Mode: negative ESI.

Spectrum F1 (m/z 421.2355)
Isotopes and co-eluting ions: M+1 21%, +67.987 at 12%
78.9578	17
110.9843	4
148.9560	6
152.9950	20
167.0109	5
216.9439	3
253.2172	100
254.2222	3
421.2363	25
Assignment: C20H38O7P-; most likely C20H39O7P as [M-H]-. No structure assigned. Class: Glycerophospholipids. Confidence 0.96. Observed at 442 s. CE 40.
Fragment ions: 421.2363: precursor | 253.2172: C16H29O2- | 167.0109: C4H8O5P- | 152.9950: C3H6O5P- | 110.9843: CH4O4P- | 78.9578: O3P-
Structure candidates for C20H39O7P [M-H]-, most likely first: CCCCCCC=CCCCCCCCC(=O)OCC(O)COP(=O)(O)OC (in silico): 17% | CCCCCCC=CCCCCCCCC(=O)OC(CO)COP(=O)(O)OC (in silico): 4% | something else: 79%

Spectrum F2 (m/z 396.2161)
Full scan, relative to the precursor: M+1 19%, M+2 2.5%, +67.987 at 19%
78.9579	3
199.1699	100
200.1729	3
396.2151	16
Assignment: [M-H]- of LPE 12:0, C17H36NO7P (rule-based lipid annotation). Observed at 446 s. CE 40.
Fragment ions: 396.2151: precursor | 199.1699: C12H23O2-

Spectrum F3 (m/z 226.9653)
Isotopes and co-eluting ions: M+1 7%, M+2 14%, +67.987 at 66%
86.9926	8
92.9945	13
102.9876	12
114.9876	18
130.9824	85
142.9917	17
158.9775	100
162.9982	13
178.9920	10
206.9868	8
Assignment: Unknown. Observed at 456 s. CE 40.

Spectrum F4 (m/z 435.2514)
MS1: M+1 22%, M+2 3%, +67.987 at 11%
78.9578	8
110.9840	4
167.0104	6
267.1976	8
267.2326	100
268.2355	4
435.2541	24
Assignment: Lipid LPA 18:1 (C21H41O7P, [M-H]-); chains and positions are not fixed. Confidence 0.94. Observed at 448 s. CE 40.
Fragment ions: 435.2541: precursor | 267.2326: C17H31O2- | 167.0104: C4H8O5P- | 110.9840: CH4O4P- | 78.9578: O3P-

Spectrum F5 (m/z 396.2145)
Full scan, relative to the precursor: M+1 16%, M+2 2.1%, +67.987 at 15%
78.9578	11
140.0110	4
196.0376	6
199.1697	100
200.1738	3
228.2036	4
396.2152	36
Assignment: LPE 12:0, C17H36NO7P, [M-H]-; lysophosphatidylethanolamine by its class-specific fragments. Observed at 453 s. CE 40.
Fragment ions: 396.2152: precursor | 199.1697: C12H23O2- | 196.0376: C5H11NO5P- | 78.9578: O3P-

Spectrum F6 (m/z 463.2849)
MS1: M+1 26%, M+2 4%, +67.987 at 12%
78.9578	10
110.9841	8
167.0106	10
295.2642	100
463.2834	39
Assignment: C23H44O7P-; most likely C23H45O7P as [M-H]-. No structure assigned. Class: Glycerophospholipids. Confidence 0.94. Observed at 451 s. CE 40.
Fragment ions: 463.2834: precursor | 295.2642: C19H35O2- | 167.0106: C4H8O5P- | 110.9841: CH4O4P- | 78.9578: O3P-

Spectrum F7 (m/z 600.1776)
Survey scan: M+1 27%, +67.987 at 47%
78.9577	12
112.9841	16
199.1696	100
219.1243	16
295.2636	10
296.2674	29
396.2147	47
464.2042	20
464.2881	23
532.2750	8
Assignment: No confident match or formula. Observed at 446 s. CE 40.

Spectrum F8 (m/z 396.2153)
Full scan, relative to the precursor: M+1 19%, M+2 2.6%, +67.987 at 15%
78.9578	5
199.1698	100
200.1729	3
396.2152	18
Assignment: Level 3: LPE 12:0 | C17H36NO7P | [M-H]-. Possibly an in-source product of F7. Observed at 449 s. CE 40.
Fragment ions: 396.2152: precursor | 199.1698: C12H23O2- | 78.9578: O3P-

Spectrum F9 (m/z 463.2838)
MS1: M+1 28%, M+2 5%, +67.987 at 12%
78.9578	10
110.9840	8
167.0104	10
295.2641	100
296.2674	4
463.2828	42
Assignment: C23H44O7P-; most likely C23H45O7P as [M-H]-. No structure assigned. Class: Glycerophospholipids. Confidence 0.94. Observed at 444 s. CE 40.
Fragment ions: 463.2828: precursor | 295.2641: C19H35O2- | 167.0104: C4H8O5P- | 110.9840: CH4O4P- | 78.9578: O3P-

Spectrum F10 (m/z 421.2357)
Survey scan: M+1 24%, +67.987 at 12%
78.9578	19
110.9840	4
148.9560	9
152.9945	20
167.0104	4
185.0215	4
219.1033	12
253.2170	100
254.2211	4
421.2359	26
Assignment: C20H38O7P-; most likely C20H39O7P as [M-H]-. No structure assigned. Class: Glycerophospholipids. Confidence 0.95. Observed at 453 s. CE 40.
Fragment ions: 421.2359: precursor | 253.2170: C16H29O2- | 219.1033: C13H15O3- | 167.0104: C4H8O5P- | 152.9945: C3H6O5P- | 78.9578: O3P-
Structure candidates for C20H39O7P [M-H]-, most likely first: CCCCCCC=CCCCCCCCC(=O)OCC(O)COP(=O)(O)OC (in silico): 17% | CCCCCCC=CCCCCCCCC(=O)OC(CO)COP(=O)(O)OC (in silico): 4% | something else: 79%

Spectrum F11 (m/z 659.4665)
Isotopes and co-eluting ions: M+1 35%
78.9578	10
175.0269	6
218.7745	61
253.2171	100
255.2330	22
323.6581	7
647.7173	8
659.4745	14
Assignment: C36H68O8P-; most likely C36H69O8P as [M-H]-. No structure assigned. Class: Glycerophospholipids. Confidence 0.98. Observed at 452 s. CE 40.
Fragment ions: 255.2330: C16H31O2- | 253.2171: C16H29O2- | 78.9578: O3P-
Structure candidates for C36H69O8P [M-H]-, most likely first: CCCCC=CCCCCCCCCCC(=O)OC(COC(=O)CCCCCCCCCCCCCCC)COP(=O)(O)OC: 23% | CCCCCCC=CCCCCCCCC(=O)OC(COC(=O)CCCCCCCCCCCCCC)COP(=O)(O)OCC: 4% | something else: 73%

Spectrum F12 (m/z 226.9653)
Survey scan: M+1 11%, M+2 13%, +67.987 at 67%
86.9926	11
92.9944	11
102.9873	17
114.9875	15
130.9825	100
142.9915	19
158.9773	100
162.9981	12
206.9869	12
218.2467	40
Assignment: No confident match or formula. Observed at 445 s. CE 40.

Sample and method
Organism: Edwardsiella tarda
MS platform: Agilent 6470A
Material: Bacterial cells
Medium: M9 minimal medium
Time: 5 h
Treatment: control (no arginine)
Strain: ATCC 15947
This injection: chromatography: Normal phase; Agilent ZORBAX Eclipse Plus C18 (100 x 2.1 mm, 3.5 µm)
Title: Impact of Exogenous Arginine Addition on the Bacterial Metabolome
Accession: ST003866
